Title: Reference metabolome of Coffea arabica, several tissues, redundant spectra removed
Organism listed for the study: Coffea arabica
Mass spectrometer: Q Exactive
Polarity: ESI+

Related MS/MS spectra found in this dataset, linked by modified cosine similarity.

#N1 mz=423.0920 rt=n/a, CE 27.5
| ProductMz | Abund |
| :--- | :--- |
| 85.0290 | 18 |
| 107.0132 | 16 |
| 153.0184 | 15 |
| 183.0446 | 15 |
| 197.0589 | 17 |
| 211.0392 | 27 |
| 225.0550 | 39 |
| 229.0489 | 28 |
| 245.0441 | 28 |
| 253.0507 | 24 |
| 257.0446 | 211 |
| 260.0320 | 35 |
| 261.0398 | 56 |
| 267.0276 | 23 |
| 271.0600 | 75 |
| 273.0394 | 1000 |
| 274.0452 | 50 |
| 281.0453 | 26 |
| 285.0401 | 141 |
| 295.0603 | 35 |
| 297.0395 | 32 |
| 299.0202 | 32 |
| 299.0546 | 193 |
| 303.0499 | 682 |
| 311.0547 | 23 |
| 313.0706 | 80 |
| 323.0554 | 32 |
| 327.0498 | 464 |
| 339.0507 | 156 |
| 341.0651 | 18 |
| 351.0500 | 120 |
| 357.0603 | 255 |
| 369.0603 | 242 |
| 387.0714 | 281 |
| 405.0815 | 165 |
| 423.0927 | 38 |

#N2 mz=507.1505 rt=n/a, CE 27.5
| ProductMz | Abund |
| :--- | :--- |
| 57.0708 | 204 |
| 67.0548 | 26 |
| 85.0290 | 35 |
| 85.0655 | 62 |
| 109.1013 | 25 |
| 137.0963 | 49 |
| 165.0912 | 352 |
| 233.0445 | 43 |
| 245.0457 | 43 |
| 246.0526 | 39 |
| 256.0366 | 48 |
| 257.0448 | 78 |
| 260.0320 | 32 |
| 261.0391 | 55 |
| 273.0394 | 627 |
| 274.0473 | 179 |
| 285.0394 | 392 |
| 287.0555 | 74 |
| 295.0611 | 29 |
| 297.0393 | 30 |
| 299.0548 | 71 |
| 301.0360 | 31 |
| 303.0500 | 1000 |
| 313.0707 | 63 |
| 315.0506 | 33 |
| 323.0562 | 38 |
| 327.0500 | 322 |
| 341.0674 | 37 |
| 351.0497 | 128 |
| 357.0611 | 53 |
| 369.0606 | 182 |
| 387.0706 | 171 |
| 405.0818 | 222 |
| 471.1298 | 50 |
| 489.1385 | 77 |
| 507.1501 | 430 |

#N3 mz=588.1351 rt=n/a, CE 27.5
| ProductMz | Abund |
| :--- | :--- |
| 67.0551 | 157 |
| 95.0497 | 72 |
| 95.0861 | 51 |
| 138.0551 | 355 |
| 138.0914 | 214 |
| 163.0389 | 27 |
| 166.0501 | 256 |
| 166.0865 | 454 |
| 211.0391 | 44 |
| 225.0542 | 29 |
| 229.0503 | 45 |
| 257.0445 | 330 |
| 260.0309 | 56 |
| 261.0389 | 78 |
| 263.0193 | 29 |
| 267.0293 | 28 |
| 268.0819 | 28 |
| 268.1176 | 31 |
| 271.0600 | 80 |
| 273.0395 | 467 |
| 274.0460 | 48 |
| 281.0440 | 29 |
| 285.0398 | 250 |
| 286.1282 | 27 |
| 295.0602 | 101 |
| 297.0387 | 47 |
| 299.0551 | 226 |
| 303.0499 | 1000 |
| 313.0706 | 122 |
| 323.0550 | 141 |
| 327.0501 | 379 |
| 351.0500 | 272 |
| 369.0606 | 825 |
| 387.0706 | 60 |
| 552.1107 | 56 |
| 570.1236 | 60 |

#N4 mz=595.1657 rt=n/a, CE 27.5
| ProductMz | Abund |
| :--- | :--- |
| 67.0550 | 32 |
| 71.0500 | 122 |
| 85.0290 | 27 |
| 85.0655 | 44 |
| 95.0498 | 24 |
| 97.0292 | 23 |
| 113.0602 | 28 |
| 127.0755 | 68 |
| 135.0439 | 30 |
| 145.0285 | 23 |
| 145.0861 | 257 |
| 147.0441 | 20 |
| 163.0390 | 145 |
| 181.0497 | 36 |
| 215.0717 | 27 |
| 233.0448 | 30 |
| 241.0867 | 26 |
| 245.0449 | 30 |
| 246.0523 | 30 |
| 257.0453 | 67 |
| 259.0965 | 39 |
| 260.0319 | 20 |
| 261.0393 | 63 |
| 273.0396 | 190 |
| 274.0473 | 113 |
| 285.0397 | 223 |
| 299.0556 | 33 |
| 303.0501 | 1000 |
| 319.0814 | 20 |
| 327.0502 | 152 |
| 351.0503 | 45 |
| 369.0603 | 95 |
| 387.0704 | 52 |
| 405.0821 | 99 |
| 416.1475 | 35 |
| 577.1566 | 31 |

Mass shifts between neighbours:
N2 - N1: 84.0585 (+C5H8O)
N3 - N1: 165.0431 (+C8H7NO3)
N4 - N2: 88.0152 (+C3H4O3)

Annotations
N1: [M+H]+ of Mangiferin (C19H18O11); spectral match. c1(O)cc2oc3cc(O)c(O)cc3c(=O)c2c(O)c1C1OC(CO)C(O)C(O)C1O The isomer 2-C-beta-Glucofuranosylmangiferin (O=c1c2cc(O)c(O)cc2oc2cc(O)c(C3OC(C(O)CO)C(O)C3O)c(O)c12) fits about as well.
N2: Fragment formulas: 303.0500 C15H11O7+, 285.0394 C15H9O6+, 273.0394 C14H9O6+. Tentative composition C24H27O12+. Confidence 0.59.
N3: Fragment formulas: 369.0606 C19H13O8+, 303.0499 C15H11O7+. Tentative composition C27H26NO14+. Confidence 0.80.
N4: Peaks explained: 303.0501 C15H11O7+, 285.0397 C15H9O6+, 145.0861 C7H13O3+. Ion formula C27H31O15+; adduct and structure open. Confidence 0.98.
